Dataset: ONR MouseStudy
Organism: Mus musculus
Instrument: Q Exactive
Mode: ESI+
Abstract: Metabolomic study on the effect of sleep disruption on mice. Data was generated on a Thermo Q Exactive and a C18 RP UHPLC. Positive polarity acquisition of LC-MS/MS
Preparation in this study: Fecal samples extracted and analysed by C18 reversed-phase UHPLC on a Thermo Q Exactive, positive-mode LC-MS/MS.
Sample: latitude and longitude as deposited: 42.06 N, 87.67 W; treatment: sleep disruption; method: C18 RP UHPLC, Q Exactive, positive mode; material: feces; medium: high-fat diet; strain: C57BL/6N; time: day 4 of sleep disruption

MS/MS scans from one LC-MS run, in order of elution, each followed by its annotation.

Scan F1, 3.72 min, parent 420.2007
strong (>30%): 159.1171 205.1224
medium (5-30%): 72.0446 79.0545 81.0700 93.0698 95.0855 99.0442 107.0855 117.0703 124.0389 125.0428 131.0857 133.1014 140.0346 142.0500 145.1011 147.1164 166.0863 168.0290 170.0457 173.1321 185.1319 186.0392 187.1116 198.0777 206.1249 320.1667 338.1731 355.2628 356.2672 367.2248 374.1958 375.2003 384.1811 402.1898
Peaks explained: 374.1958 C21H28NO5+, 205.1224 C13H17O2+, 159.1171 C12H15+, 95.0855 C7H11+. Likely formula C22H29NO7 ([M+H]+, ion C22H30NO7+). Confidence 0.97.

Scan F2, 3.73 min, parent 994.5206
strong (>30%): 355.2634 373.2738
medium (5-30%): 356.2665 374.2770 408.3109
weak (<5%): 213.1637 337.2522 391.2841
Composition C48H84NO16S2+; not identified further. This ion alone may not settle the call. Confidence 0.93.

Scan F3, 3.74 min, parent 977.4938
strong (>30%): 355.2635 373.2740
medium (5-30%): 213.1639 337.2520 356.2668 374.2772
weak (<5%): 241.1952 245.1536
Assigned ions: 373.2740 C24H37O3+, 355.2635 C24H35O2+. Composition C48H81O16S2+; not identified further. Class: Steroids and steroid derivatives. Confidence 1.00.
Chance of each structure for C24H40O8S [2M+H]+: Cholic acid 3-sulfate, CC(CCC(=O)O)C1CCC2C3C(O)CC4CC(OS(=O)(=O)O)CCC4(C)C3CC(O)C12C, p=13%; not listed, p=87%

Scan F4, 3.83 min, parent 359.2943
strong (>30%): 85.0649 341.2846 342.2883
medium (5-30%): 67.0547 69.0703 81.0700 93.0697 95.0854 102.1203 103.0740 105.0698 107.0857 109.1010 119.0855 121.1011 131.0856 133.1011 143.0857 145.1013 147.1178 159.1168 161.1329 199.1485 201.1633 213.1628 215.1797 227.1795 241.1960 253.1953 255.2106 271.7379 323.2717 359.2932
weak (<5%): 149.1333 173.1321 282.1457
Composition C24H39O2+; not identified further. Class: Steroids and steroid derivatives. Confidence 1.00.
Chance of each structure: CC(CCCO)C1CCC2=C3CCC4CC(O)CCC4(C)C3CC(O)C21C as [M+H-H2O]+, p=17%; 5beta-Cholane-3alpha,7alpha,12alpha,24-tetrol, CC(CCCO)C1CCC2C3C(O)CC4CC(O)CCC4(C)C3CC(O)C12C as [M+H-2H2O]+, p=7%; not listed, p=76%

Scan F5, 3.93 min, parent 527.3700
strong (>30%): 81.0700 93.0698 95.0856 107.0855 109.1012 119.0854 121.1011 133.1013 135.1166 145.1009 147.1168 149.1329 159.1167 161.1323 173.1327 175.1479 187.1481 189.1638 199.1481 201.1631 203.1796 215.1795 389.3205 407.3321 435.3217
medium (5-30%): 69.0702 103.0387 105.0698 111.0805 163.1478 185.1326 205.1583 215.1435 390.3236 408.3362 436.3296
Main product ions: 201.1631 C15H21+, 109.1012 C8H13+. Composition C33H51O5+; not identified further. Class: Prenol lipids. Confidence 0.99.
Chance of each structure for C33H50O5 [M+H]+: COC(=O)C12CCC(C)(C)CC1C1=CCC3C4(C)CCC(=O)C(C)(C)C4CCC3(C)C1(COC(C)=O)CC2, p=8%; COC(=O)C12CCC(C)(C)CC1C1=CCC3C4(C)CC(OC(C)=O)C(=O)C(C)(C)C4CCC3(C)C1(C)CC2, p=4%; C=C(C)C1CCC2(C(=O)OC)CCC3(C)C(CCC4C5(C)CCC(=O)C(C)(COC(C)=O)C5CCC43C)C12, p=3%; COC(=O)C12CCC(C)(C)CC1C1=CCC3C4(C)CCC(=O)C(C)(COC(C)=O)C4CCC3(C)C1(C)CC2, p=3%; not listed, p=82%

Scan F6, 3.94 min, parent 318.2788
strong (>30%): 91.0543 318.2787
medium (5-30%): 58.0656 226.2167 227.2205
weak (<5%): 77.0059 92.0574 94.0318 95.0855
Likely formula C21H36NO ([M]+, ion C21H36NO+). Class: Benzene and substituted derivatives. Confidence 0.94.
Chance of each structure for C21H36NO [M]+: CC(=O)CCCCCCCCCC[N+](C)(C)Cc1ccccc1 (in silico), p=23%; not listed, p=77%

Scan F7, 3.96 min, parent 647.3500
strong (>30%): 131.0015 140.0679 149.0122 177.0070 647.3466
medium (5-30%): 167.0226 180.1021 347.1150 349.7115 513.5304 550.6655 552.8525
Unassigned.

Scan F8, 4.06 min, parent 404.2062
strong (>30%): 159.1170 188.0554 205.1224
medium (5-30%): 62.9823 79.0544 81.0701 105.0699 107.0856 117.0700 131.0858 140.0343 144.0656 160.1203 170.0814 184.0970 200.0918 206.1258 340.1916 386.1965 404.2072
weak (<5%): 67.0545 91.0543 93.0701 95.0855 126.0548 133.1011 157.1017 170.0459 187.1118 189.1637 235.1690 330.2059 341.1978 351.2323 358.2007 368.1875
Likely formula C22H29NO6 ([M+H]+, ion C22H30NO6+). Confidence 0.99.
Chance of each structure for C22H29NO6 [M+H]+: CC=CC1C=CC2CC(C(=O)O)CCC2C1(C)C(=O)C1=C(O)C(CO)N(C)C1=O (in silico), p=9%; CC1CCC2C(C=CC(C=CC(=O)O)C2(C)C(O)=C2C(=O)C(CO)N(C)C2=O)C1 (in silico), p=3%; not listed, p=88%

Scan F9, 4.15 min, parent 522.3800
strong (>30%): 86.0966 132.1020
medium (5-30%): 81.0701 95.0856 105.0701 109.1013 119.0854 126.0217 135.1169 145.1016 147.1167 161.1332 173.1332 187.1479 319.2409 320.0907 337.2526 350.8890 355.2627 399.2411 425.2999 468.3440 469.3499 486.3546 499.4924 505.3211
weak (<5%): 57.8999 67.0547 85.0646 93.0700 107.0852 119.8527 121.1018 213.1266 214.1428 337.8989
Likely formula C30H51NO6 ([M+H]+, ion C30H52NO6+). Class: Steroids and steroid derivatives. Confidence 0.93.
Chance of each structure for C30H51NO6 [M+H]+: CC(C)CC(NC(=O)CCC(C)C1CCC2C3C(O)C(O)C4CC(O)CCC4(C)C3CCC12C)C(=O)O (in silico), p=20%; Ile/Leu-gMCA, CCC(C)C(NC(=O)CCC(C)C1CCC2C3C(O)C(O)C4CC(O)CCC4(C)C3CCC12C)C(=O)O (in silico), p=3%; not listed, p=77%

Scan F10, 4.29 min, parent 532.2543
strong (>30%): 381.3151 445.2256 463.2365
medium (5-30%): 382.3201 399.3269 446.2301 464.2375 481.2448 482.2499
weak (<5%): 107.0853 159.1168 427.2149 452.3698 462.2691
Unassigned.

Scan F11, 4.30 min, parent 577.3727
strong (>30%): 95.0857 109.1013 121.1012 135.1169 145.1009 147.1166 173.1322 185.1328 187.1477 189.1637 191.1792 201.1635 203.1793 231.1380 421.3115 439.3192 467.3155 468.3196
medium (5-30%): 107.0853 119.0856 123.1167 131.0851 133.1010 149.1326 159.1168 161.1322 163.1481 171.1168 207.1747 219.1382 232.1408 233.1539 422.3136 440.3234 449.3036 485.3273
Likely formula C33H52O8 ([M+H]+, ion C33H53O8+). Class: Prenol lipids. Confidence 0.94.

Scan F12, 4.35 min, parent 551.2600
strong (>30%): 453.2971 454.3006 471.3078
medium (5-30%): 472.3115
Likely formula C27H44O8S ([M+Na]+, ion C27H44NaO8S+). Class: Steroids and steroid derivatives. Confidence 0.92.

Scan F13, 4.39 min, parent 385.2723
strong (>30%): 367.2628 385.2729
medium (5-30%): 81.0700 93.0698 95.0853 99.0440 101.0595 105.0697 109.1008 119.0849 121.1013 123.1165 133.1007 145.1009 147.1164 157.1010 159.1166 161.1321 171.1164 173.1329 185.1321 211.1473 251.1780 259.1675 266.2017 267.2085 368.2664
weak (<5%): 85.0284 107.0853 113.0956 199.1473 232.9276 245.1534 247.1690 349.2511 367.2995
Composition C25H37O3+; not identified further. Class: Steroids and steroid derivatives. Confidence 1.00.

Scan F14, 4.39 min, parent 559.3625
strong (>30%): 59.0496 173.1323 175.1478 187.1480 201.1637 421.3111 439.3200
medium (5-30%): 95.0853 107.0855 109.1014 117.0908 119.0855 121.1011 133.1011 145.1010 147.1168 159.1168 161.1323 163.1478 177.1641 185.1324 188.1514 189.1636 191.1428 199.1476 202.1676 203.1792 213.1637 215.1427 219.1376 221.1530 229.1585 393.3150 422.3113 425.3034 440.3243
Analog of ilexgeninA (CC1CCC2(C(=O)O)CCC3(C)C(=CCC4C5(C)CCC(O)C(C)(C(=O)O)C5CCC43C)C2C1(C)O); mass difference +56.0262, +C3H4O. Ion C33H51O7+, neutral C33H50O7. The link is tentative.

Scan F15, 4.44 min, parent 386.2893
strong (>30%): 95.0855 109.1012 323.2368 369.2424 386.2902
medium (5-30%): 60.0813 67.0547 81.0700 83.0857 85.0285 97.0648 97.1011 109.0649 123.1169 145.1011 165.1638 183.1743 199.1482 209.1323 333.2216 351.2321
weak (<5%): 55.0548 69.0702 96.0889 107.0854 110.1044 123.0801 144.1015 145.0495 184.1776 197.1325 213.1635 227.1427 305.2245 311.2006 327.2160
Composition C21H40NO5+; not identified further. Confidence 0.95.

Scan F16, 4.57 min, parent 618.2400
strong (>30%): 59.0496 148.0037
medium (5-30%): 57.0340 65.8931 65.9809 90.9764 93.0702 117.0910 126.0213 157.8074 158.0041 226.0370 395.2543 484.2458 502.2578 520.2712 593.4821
Fragments: 520.2712 C26H43NNaO6S+, 158.0041 C7H5NNaS+, 126.0213 C2H8NO3S+, 117.0910 C6H13O2+, 59.0496 C3H7O+, 57.0340 C3H5O+. Likely formula C26H45NO10S2 ([M+Na]+, ion C26H45NNaO10S2+). Class: Steroids and steroid derivatives. Confidence 0.96.

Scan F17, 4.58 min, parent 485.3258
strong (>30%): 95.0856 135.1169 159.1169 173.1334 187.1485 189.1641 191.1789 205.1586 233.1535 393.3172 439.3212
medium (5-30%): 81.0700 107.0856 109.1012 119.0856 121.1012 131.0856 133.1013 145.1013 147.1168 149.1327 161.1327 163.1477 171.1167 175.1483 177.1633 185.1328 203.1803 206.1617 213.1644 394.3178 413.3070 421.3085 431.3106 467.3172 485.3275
Likely formula C30H44O5 ([M+H]+, ion C30H45O5+). Class: Prenol lipids. Confidence 0.77.

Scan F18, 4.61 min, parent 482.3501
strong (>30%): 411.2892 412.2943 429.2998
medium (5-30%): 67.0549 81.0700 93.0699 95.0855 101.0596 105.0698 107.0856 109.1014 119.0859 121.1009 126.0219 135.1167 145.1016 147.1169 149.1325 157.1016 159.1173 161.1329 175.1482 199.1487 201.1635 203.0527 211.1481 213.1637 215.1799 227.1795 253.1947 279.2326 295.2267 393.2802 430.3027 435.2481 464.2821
Assigned ions: 429.2998 C27H41O4+, 411.2892 C27H39O3+, 95.0855 C7H11+, 81.0700 C6H9+. Likely formula C27H44O6 ([M+NH4]+, ion C27H48NO6+). Class: Steroids and steroid derivatives. Confidence 0.97.
